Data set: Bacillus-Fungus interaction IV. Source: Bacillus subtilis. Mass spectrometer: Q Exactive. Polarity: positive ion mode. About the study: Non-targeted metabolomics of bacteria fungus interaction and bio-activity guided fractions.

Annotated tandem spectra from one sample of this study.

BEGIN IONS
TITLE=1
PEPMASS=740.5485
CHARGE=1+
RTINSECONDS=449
551.5036 100 C35H67O4+
95.0857 21 C7H11+
198.9741 15
81.0702 13 C6H9+
97.1014 12 C7H13+
109.1012 10 C8H13+
83.0858 7 C6H11+
123.1169 6 C9H15+
85.1013 6 C6H13+
111.1169 5 C8H15+
299.2582 5 C18H35O3+
300.2631 3
137.1328 3
345.2552 3
138.0824 2
END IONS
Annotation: [M+NH4]+ of PG 32:0, C38H75O10P (rule-based lipid annotation). Sum composition; the individual chains are not resolved.

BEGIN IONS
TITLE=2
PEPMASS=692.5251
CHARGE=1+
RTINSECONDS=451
551.5031 100 C35H67O4+
537.4882 100 C34H65O4+
95.0855 42 C7H11+
81.0702 26 C6H9+
109.1011 24 C8H13+
97.1012 18 C7H13+
83.0856 16 C6H11+
85.1013 13 C6H13+
137.1326 10 C10H17+
111.1169 9 C8H15+
123.1170 8 C9H15+
151.1486 7 C11H19+
619.5762 6
427.2459 6 C19H40O8P+
99.0803 5 C6H11O+
292.8694 5
END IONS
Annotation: PE 32:0, C37H74NO8P, [M+H]+; phosphatidylethanolamine by its class-specific fragments.

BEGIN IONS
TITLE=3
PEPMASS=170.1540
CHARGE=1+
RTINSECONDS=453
128.1434 100 C8H18N+ loss of C2H2O
170.1540 87 precursor
111.1169 21 C8H15+ loss of C2H5NO
END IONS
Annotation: Ion C10H20NO+, likely [M+H]+ of C10H19NO; structure open.

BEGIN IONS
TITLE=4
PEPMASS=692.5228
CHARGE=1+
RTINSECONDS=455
537.4890 100 C34H65O4+
551.5035 95 C35H67O4+
95.0857 40 C7H11+
109.1012 28 C8H13+
81.0701 28 C6H9+
97.1015 22 C7H13+
83.0857 18 C6H11+
111.1168 14 C8H15+
123.1168 14 C9H15+
137.1326 11 C10H17+
85.1015 6 C6H13+
313.2683 6
451.4238 6
311.8337 6
372.3204 6
241.7347 5
145.0291 5 C9H5O2+
155.0807 5
END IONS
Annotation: [M+H]+ of PE 32:0, C37H74NO8P (rule-based lipid annotation).

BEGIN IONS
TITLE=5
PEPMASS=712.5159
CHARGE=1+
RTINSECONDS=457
523.4722 100 C33H63O4+
95.0856 17 C7H11+
81.0702 12 C6H9+
576.4694 10
123.1170 8 C9H15+
299.2580 8 C18H35O3+
83.0857 8 C6H11+
111.1169 7 C8H15+
97.1014 7 C7H13+
109.1013 6 C8H13+
137.1327 5 C10H17+
120.9664 4
557.4551 4
85.1014 3
613.9588 2
672.3681 2
125.1335 2
536.1434 2
627.5928 2
97.0956 2
221.1323 2
167.1073 2
END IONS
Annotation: phosphatidylglycerol (or its isomer BMP); PG 30:0; C36H71O10P; [M+NH4]+.

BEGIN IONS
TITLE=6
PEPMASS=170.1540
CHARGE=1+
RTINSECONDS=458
128.1434 100 C8H18N+ loss of C2H2O
170.1541 74 precursor
111.1170 20 C8H15+ loss of C2H5NO
END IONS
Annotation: Ion C10H20NO+, likely [M+H]+ of C10H19NO; structure open.

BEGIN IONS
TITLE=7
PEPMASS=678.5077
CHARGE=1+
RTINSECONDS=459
523.4722 100 C33H63O4+
537.4880 45 C34H65O4+
95.0857 29 C7H11+
81.0702 19 C6H9+
109.1014 16 C8H13+
97.1013 13 C7H13+
123.1171 10 C9H15+
83.0857 9 C6H11+
85.1014 9 C6H13+
111.1168 7 C8H15+
137.1324 5 C10H17+
151.1484 4
207.2103 3
125.1324 2
299.2578 2
119.9442 2
85.0652 2
END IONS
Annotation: phosphatidylethanolamine; PE 31:0; C36H72NO8P; [M+H]+. Only the total of carbons and double bonds is known.

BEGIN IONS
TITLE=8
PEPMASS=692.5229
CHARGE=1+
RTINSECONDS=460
537.4879 100 C34H65O4+
551.5032 98 C35H67O4+
95.0856 41 C7H11+
81.0701 28 C6H9+
109.1014 21 C8H13+
83.0857 19 C6H11+
97.1013 18 C7H13+
123.1170 16 C9H15+
85.1013 13 C6H13+
111.1169 9 C8H15+
137.1327 9 C10H17+
299.2585 5 C18H35O3+
268.2635 4 C17H34NO+
151.1487 4
125.1328 3
156.0420 2
165.1634 2
539.0853 2
225.2207 2
146.0456 2
99.0806 2
540.6575 2
END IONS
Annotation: [M+H]+ of PE 32:0, C37H74NO8P (rule-based lipid annotation).

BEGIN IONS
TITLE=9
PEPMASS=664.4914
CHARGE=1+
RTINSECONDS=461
523.4722 100 C33H63O4+
95.0856 21 C7H11+
81.0701 14 C6H9+
109.1012 12 C8H13+
509.4565 10 C32H61O4+
83.0857 10 C6H11+
97.1013 9 C7H13+
123.1169 8 C9H15+
111.1170 7 C8H15+
85.1013 6 C6H13+
268.2630 4 C17H34NO+
299.2579 3
137.1325 3
125.1326 2
151.1484 2
207.2108 1
END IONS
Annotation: Level 3: PE 30:0 | C35H70NO8P | [M+H]+.

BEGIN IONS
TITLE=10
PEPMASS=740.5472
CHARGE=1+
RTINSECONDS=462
551.5035 100 C35H67O4+
95.0856 17 C7H11+
81.0701 12 C6H9+
198.9745 11
109.1015 9 C8H13+
97.1013 8 C7H13+
83.0857 7 C6H11+
123.1171 7 C9H15+
85.1015 6 C6H13+
299.2591 6 C18H35O3+
137.1326 3
111.1168 3
523.4716 3
151.1482 2
125.1324 2
199.9797 1
327.2913 1
300.2638 1
123.1250 1
135.9838 1
588.7955 1
END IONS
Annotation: PG 32:0, C38H75O10P, [M+NH4]+; phosphatidylglycerol (or its isomer BMP) by its class-specific fragments.

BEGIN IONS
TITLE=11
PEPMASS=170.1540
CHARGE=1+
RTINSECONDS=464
128.1434 100 C8H18N+ loss of C2H2O
170.1541 79 precursor
111.1169 22 C8H15+ loss of C2H5NO
111.0920 1
END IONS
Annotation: Ion C10H20NO+, likely [M+H]+ of C10H19NO; structure open.
Ranked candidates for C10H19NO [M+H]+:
- N-oct-7-enylacetamide, C=CCCCCCCNC(C)=O (0.30)
- none of these (0.70)

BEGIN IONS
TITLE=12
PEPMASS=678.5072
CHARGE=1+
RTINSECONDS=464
523.4724 100 C33H63O4+
537.4878 83 C34H65O4+
95.0856 33 C7H11+
81.0701 24 C6H9+
109.1013 21 C8H13+
83.0857 17 C6H11+
97.1012 14 C7H13+
123.1169 13 C9H15+
85.1014 11 C6H13+
111.1169 10 C8H15+
137.1326 7 C10H17+
125.1326 5 C9H17+
268.2642 3
299.2583 3
151.1484 3
207.2116 2
313.2755 1
282.2790 1
165.1638 1
85.0648 1
156.0417 1
239.2363 1
END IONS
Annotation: Fragments are those of a phosphatidylethanolamine. Mass fits PE 31:0, C36H72NO8P, as [M+H]+.

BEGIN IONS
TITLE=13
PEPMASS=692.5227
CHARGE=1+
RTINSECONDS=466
551.5038 100 C35H67O4+
537.4883 41 C34H65O4+
95.0856 24 C7H11+
81.0701 20 C6H9+
83.0858 15 C6H11+
97.1013 13 C7H13+
109.1014 13 C8H13+
85.1013 11 C6H13+
123.1168 8 C9H15+
111.1169 7 C8H15+
137.1326 7 C10H17+
268.2645 4 C17H34NO+
125.1328 2
327.2898 2
544.8513 2
381.1915 2
93.0698 2
299.2574 2
158.8765 2
END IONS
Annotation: phosphatidylethanolamine; PE 32:0; C37H74NO8P; [M+H]+.

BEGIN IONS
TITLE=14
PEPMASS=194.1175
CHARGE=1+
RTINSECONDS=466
194.1176 100 precursor
135.0441 52 C8H7O2+ loss of C3H9N
111.9684 13
129.9790 7
107.0493 4 C7H7O+ loss of C4H9NO
147.9670 3
170.9833 2
135.0913 1
152.9944 1
130.0168 1
129.9569 1
123.9699 1
165.9777 1
124.9775 1
81.9354 1
117.9564 1
88.9524 1
138.9565 1
155.9753 1
110.1160 1
125.9637 1
END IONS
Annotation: Ion formula C11H16NO2+; adduct and structure open.
Ranked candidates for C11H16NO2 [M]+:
- (4-carboxyphenyl)methyl-trimethylazanium, C[N+](C)(C)Cc1ccc(C(=O)O)cc1 (0.37)
- none of these (0.63)

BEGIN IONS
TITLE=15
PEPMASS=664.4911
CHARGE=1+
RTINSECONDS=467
523.4719 100 C33H63O4+
81.0702 21 C6H9+
109.1013 13 C8H13+
95.0856 13 C7H11+
97.1014 9 C7H13+
137.1327 8 C10H17+
123.1171 7 C9H15+
83.0858 7 C6H11+
85.1015 7 C6H13+
111.1170 5 C8H15+
413.1859 4
268.2627 4 C17H34NO+
170.0218 4
100.0695 3
274.7972 3
END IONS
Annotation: Fragments are those of a phosphatidylethanolamine. Mass fits PE 30:0, C35H70NO8P, as [M+H]+.
